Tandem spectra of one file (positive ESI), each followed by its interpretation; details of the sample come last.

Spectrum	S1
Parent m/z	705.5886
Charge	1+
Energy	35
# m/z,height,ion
86.0969,5,C5H12N+
87.0445,5,C4H7O2+
89.0603,15,
125.0005,7,C2H6O4P+
133.0863,4,
184.0749,100,C12H10NO+
185.0771,5,
705.5889,5,precursor
//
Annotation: The ion is C39H82N2O6P+. Likely class: Sphingolipids. RT = 436 s

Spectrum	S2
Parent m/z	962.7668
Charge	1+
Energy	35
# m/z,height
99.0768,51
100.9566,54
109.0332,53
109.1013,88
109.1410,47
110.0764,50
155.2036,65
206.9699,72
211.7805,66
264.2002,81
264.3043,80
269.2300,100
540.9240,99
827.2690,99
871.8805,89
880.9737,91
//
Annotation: No confident match or formula. RT = 436 s

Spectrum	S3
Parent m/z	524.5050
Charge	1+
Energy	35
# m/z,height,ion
238.2533,10,C16H32N+
250.2533,100,C17H32N+
264.2690,8,C18H34N+
268.2639,11,C17H34NO+
488.4840,5,C33H62NO+ (2 H2O lost)
506.4941,20,C33H64NO2+ (H2O lost)
//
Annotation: C33H66NO3+; most likely C33H65NO3 as [M+H]+. No structure assigned. Likely class: Sphingolipids. RT = 437 s

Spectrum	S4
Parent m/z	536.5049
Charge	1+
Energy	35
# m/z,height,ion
71.0855,6,C5H11+
73.0284,4,C3H5O2+
89.0596,22,
133.0859,10,
252.2688,19,C17H34N+
262.2528,5,C18H32N+
264.2688,100,C18H34N+
282.2796,10,C18H36NO+
299.0622,6,
506.4941,7,C33H64NO2+ (CH2O lost)
518.4938,21,C34H64NO2+ (H2O lost)
536.5049,7,precursor
//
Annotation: [M+H]+ of Cer 18:1;O2/16:1, C34H65NO3 (rule-based lipid annotation). RT = 438 s

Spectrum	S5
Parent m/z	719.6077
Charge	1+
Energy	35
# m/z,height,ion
86.0970,9,C5H12N+
125.0008,8,C2H6O4P+
184.0748,100,C12H10NO+
185.0782,26,
186.0796,10,
//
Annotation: Level 3: SM 35:0;O2 | C40H83N2O6P | [M+H]+. RT = 438 s

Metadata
Species: Homo sapiens
Instrument: Obitrap ID-X Tribrid
Study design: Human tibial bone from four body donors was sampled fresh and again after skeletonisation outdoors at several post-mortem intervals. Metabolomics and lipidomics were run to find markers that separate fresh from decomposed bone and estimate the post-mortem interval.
Time: 2-10 days (fresh, pre-placement)
Material: tibial bone
Clinical group: deceased body donor
Method: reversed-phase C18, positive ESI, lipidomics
Decomposition stage: Fresh
Study: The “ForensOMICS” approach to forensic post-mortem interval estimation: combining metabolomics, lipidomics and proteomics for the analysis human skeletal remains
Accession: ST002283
